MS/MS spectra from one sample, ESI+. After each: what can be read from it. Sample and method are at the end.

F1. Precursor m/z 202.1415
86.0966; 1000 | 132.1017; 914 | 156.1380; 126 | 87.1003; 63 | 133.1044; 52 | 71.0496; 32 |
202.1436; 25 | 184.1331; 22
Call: The ion is C10H20NO3+. Likely class: Carboxylic acids and derivatives. tR 328 s.

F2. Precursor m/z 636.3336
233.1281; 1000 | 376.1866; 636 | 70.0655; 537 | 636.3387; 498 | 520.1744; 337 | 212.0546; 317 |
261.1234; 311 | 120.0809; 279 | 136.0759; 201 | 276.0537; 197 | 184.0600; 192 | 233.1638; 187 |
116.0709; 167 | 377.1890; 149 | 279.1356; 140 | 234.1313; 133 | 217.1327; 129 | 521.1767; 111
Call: Ion C34H46N5O7+, likely [M+H]+ of C34H45N5O7; structure open. tR 329 s.
Structure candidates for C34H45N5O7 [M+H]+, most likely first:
- CCC(C)C(NC(=O)C(N)Cc1ccccc1)C(=O)N1CCCC1C(=O)NC(Cc1ccc(O)cc1)C(=O)N1CCCC1C(=O)O (in silico) 0.07
- CC(C)CC(NC(=O)C(N)Cc1ccccc1)C(=O)N1CCCC1C(=O)NC(Cc1ccc(O)cc1)C(=O)N1CCCC1C(=O)O (in silico) 0.03
- something else 0.90

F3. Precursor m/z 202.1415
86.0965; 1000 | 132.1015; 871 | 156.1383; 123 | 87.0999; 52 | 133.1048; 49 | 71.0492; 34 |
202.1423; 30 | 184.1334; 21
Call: Fragments: 156.1383 C9H18NO+, 132.1015 C6H14NO2+, 86.0965 C5H12N+. The ion is C10H20NO3+. Likely class: Carboxylic acids and derivatives. tR 330 s.

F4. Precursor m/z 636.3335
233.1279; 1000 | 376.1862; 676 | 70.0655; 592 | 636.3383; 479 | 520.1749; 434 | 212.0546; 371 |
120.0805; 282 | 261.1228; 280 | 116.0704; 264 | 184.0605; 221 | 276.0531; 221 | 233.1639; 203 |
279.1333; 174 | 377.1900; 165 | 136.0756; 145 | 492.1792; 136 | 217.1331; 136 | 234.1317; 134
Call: Fragment formulas: 376.1862 C19H26N3O5+, 261.1228 C14H17N2O3+, 233.1279 C13H17N2O2+, 212.0546 C9H10NO5+, 120.0805 C8H10N+, 70.0655 C4H8N+. Ion C34H46N5O7+, likely [M+H]+ of C34H45N5O7; structure open. tR 330 s.
Structure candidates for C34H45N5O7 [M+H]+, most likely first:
- CCC(C)C(NC(=O)C(N)Cc1ccccc1)C(=O)N1CCCC1C(=O)NC(Cc1ccc(O)cc1)C(=O)N1CCCC1C(=O)O (in silico) 0.07
- CC(C)CC(NC(=O)C(N)Cc1ccccc1)C(=O)N1CCCC1C(=O)NC(Cc1ccc(O)cc1)C(=O)N1CCCC1C(=O)O (in silico) 0.03
- something else 0.90

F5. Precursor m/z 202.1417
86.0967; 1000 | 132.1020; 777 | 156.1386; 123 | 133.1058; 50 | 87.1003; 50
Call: Peaks explained: 156.1386 C9H18NO+, 132.1020 C6H14NO2+, 86.0967 C5H12N+. Ion C10H20NO3+, likely [M+H]+ of C10H19NO3; structure open. Likely class: Carboxylic acids and derivatives. tR 331 s.

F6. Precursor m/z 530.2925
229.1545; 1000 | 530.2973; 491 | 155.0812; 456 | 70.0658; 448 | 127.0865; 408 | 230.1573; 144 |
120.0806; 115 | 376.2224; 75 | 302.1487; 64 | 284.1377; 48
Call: Fragments: 229.1545 C11H21N2O3+, 155.0812 C7H11N2O2+, 70.0658 C4H8N+. Ion C27H40N5O6+, likely [M+H]+ of C27H39N5O6; structure open. Likely class: Polypeptides. tR 333 s.
Structure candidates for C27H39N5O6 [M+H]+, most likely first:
- CCC(C)C(NC(=O)C1CCCN1C(=O)C(Cc1ccccc1)NC(=O)C1CCCN1C(=O)CN)C(=O)O 0.49
- CC(C)CC(NC(=O)C1CCCN1C(=O)C(Cc1ccccc1)NC(=O)C1CCCN1C(=O)CN)C(=O)O 0.21
- something else 0.30

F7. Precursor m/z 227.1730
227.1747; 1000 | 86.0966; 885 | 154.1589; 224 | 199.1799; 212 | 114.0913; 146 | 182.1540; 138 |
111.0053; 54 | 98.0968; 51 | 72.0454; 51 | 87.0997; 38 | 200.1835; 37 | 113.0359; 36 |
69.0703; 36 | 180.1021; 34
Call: The ion is C12H23N2O2+. Likely class: Carboxylic acids and derivatives. tR 334 s.

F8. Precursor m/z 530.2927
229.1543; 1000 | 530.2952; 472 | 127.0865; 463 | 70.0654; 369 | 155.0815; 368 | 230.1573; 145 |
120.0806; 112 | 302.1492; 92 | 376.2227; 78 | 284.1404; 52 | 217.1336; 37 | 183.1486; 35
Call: Ion C27H40N5O6+, likely [M+H]+ of C27H39N5O6; structure open. Likely class: Polypeptides. tR 334 s.
Structure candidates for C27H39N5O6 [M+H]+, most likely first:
- CCC(C)C(NC(=O)C1CCCN1C(=O)C(Cc1ccccc1)NC(=O)C1CCCN1C(=O)CN)C(=O)O 0.49
- CC(C)CC(NC(=O)C1CCCN1C(=O)C(Cc1ccccc1)NC(=O)C1CCCN1C(=O)CN)C(=O)O 0.21
- something else 0.30

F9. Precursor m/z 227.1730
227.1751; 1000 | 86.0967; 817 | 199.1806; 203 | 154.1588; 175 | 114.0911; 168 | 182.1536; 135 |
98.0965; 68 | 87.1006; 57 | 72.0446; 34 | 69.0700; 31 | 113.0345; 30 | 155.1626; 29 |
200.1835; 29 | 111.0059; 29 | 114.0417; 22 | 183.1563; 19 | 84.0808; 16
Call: The ion is C12H23N2O2+. Likely class: Carboxylic acids and derivatives. tR 335 s.

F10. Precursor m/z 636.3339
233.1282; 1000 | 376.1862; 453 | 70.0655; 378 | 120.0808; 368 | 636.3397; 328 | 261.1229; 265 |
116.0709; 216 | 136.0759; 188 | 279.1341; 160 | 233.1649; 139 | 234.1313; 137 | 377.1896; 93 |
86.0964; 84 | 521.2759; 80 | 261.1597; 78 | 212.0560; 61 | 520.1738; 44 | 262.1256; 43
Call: Ion C34H46N5O7+, likely [M+H]+ of C34H45N5O7; structure open. tR 342 s.
Structure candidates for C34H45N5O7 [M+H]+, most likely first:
- CCC(C)C(NC(=O)C(N)Cc1ccccc1)C(=O)N1CCCC1C(=O)NC(Cc1ccc(O)cc1)C(=O)N1CCCC1C(=O)O (in silico) 0.07
- CC(C)CC(NC(=O)C(N)Cc1ccccc1)C(=O)N1CCCC1C(=O)NC(Cc1ccc(O)cc1)C(=O)N1CCCC1C(=O)O (in silico) 0.03
- something else 0.90

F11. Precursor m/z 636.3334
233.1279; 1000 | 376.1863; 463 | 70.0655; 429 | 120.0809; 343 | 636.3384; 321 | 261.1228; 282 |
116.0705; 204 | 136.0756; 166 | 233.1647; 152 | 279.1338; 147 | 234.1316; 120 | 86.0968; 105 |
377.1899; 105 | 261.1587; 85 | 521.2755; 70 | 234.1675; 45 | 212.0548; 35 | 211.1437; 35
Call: Ion C34H46N5O7+, likely [M+H]+ of C34H45N5O7; structure open. tR 344 s.
Structure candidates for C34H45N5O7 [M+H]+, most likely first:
- CCC(C)C(NC(=O)C(N)Cc1ccccc1)C(=O)N1CCCC1C(=O)NC(Cc1ccc(O)cc1)C(=O)N1CCCC1C(=O)O (in silico) 0.07
- CC(C)CC(NC(=O)C(N)Cc1ccccc1)C(=O)N1CCCC1C(=O)NC(Cc1ccc(O)cc1)C(=O)N1CCCC1C(=O)O (in silico) 0.03
- something else 0.90

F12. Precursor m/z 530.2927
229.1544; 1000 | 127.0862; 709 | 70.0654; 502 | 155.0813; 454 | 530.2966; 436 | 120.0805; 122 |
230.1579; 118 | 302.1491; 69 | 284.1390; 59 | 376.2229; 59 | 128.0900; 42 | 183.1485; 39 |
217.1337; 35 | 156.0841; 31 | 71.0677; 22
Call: Ion C27H40N5O6+, likely [M+H]+ of C27H39N5O6; structure open. Likely class: Polypeptides. tR 347 s.
Structure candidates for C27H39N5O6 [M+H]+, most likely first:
- CCC(C)C(NC(=O)C1CCCN1C(=O)C(Cc1ccccc1)NC(=O)C1CCCN1C(=O)CN)C(=O)O 0.49
- CC(C)CC(NC(=O)C1CCCN1C(=O)C(Cc1ccccc1)NC(=O)C1CCCN1C(=O)CN)C(=O)O 0.21
- something else 0.30

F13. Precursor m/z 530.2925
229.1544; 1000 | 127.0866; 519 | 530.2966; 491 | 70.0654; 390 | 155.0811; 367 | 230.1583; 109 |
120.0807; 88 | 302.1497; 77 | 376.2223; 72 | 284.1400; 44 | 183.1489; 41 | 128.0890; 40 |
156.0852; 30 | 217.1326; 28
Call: Ion C27H40N5O6+, likely [M+H]+ of C27H39N5O6; structure open. Likely class: Polypeptides. tR 348 s.
Structure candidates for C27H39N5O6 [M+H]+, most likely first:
- CCC(C)C(NC(=O)C1CCCN1C(=O)C(Cc1ccccc1)NC(=O)C1CCCN1C(=O)CN)C(=O)O 0.49
- CC(C)CC(NC(=O)C1CCCN1C(=O)C(Cc1ccccc1)NC(=O)C1CCCN1C(=O)CN)C(=O)O 0.21
- something else 0.30

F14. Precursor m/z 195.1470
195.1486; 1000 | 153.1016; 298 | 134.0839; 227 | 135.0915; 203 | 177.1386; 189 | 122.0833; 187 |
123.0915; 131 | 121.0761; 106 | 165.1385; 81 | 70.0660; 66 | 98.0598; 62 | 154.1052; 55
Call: The ion is C11H19N2O+. tR 348 s.

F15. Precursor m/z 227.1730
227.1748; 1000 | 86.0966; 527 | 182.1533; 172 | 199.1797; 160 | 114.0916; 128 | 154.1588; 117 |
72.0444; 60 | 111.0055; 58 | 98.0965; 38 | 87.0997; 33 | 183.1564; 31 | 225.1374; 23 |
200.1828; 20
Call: The ion is C12H23N2O2+. Likely class: Carboxylic acids and derivatives. tR 349 s.

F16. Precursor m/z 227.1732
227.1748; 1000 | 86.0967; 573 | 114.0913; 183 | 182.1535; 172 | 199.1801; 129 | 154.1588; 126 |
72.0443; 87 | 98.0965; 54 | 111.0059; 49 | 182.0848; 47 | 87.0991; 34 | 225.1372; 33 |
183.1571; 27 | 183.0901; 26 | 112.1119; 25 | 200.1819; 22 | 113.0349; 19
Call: The ion is C12H23N2O2+. Likely class: Carboxylic acids and derivatives. tR 351 s.

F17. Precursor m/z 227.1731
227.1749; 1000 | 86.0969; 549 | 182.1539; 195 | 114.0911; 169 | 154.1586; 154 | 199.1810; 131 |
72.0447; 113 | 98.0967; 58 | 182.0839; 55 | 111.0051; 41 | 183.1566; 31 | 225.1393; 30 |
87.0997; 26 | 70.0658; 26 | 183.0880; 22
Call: The ion is C12H23N2O2+. Likely class: Carboxylic acids and derivatives. tR 352 s.

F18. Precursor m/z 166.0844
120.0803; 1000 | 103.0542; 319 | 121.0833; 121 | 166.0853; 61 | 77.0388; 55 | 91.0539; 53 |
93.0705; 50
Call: The precursor loses CH2O2 (formic acid (or H2O + CO)) to 120.0803, C2H5NO2 (glycine) to 91.0539. Diagnostic: 120.0803 phenylalanine immonium, 91.0539 benzyl/tropylium, 77.0388 phenyl. Phenylalanine, C9H11NO2, [M+H]+, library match (level 2). SMILES NC(Cc1ccccc1)C(=O)O. (Organic acids and derivatives / Carboxylic acids and derivatives). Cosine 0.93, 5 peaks. tR 357 s.

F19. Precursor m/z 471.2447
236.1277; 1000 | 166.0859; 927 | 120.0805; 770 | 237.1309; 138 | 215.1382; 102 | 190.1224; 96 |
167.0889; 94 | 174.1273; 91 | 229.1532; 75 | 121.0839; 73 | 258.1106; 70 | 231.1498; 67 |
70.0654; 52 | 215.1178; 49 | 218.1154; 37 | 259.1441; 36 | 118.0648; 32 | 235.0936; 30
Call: The ion is C26H35N2O6+. Likely class: Carboxylic acids and derivatives. tR 360 s.

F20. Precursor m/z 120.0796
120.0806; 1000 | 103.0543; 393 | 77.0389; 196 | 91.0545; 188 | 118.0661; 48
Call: The ion is C8H10N+. May be an in-source fragment. tR 360 s.

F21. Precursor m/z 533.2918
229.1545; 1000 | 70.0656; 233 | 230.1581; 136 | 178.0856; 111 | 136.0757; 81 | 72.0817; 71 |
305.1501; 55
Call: Fragments: 229.1545 C11H21N2O3+, 178.0856 C10H12NO2+, 70.0656 C4H8N+. Ion C27H41N4O7+, likely [M+H]+ of C27H40N4O7; structure open. Likely class: Carboxylic acids and derivatives. tR 368 s.

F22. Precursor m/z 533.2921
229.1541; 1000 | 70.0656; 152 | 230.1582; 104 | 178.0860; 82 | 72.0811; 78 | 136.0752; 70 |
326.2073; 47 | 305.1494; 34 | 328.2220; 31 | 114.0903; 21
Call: Ion C27H41N4O7+, likely [M+H]+ of C27H40N4O7; structure open. Likely class: Carboxylic acids and derivatives. tR 372 s.

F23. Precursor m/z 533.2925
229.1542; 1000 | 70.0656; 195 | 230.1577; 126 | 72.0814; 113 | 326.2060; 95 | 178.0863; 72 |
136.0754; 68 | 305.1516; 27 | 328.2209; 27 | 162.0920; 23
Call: Peaks explained: 326.2060 C16H28N3O4+, 229.1542 C11H21N2O3+, 178.0863 C10H12NO2+, 136.0754 C8H10NO+, 72.0814 C4H10N+, 70.0656 C4H8N+. Ion C27H41N4O7+, likely [M+H]+ of C27H40N4O7; structure open. Likely class: Carboxylic acids and derivatives. tR 373 s.

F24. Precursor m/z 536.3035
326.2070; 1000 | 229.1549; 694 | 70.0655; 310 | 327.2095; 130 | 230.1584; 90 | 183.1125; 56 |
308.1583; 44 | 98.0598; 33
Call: Ion C26H42N5O7+, likely [M+H]+ of C26H41N5O7; structure open. Likely class: Polypeptides. tR 375 s.
Structure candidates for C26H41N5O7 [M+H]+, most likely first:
- CC(C)CC(NC(=O)C1CCCN1C(=O)C1CCCN1C(=O)C(NC(=O)C1CCC(=O)N1)C(C)C)C(=O)O (in silico) 0.08
- CCC(C)C(NC(=O)C1CCCN1C(=O)C1CCCN1C(=O)C(NC(=O)C1CCC(=O)N1)C(C)C)C(=O)O (in silico) 0.05
- something else 0.87

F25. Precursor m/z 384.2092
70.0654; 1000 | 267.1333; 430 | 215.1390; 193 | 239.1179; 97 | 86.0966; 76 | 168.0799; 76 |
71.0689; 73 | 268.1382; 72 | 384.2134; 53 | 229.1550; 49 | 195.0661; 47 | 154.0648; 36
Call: Ion C18H30N3O6+, likely [M+H]+ of C18H29N3O6; structure open. tR 377 s.

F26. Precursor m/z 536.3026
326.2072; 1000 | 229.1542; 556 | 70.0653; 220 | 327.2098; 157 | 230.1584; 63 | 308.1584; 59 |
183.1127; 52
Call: Fragments: 326.2072 C16H28N3O4+, 229.1542 C11H21N2O3+. Ion C26H42N5O7+, likely [M+H]+ of C26H41N5O7; structure open. Likely class: Polypeptides. tR 377 s.
Structure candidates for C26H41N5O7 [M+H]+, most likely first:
- CC(C)CC(NC(=O)C1CCCN1C(=O)C1CCCN1C(=O)C(NC(=O)C1CCC(=O)N1)C(C)C)C(=O)O (in silico) 0.08
- CCC(C)C(NC(=O)C1CCCN1C(=O)C1CCCN1C(=O)C(NC(=O)C1CCC(=O)N1)C(C)C)C(=O)O (in silico) 0.05
- something else 0.87

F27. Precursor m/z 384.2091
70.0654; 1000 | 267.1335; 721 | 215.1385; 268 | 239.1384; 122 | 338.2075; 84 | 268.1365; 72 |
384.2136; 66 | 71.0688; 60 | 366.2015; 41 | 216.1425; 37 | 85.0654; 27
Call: Ion C18H30N3O6+, likely [M+H]+ of C18H29N3O6; structure open. tR 391 s.

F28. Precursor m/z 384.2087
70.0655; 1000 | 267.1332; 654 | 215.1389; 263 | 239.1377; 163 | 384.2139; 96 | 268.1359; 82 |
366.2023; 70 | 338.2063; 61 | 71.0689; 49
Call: Ion C18H30N3O6+, likely [M+H]+ of C18H29N3O6; structure open. tR 392 s.

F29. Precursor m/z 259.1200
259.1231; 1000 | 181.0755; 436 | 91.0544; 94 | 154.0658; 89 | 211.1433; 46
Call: Ion C18H15N2+, likely [M+H]+ of C18H14N2; structure open. tR 393 s.
Structure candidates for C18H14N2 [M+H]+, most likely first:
- 1-benzyl-9H-pyrido[3,4-b]indole, c1ccc(Cc2nccc3c2[nH]c2ccccc23)cc1 0.16
- Marinoquinoline C, c1ccc(Cc2nc3ccccc3c3cc[nH]c23)cc1 0.07
- something else 0.77

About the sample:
MS platform: impact
Extract: ethyl acetate
Treatment: untreated control
Medium: LB
Time: 48 h
Run type: medium control
Title: Burkholderia trimethoprim LB
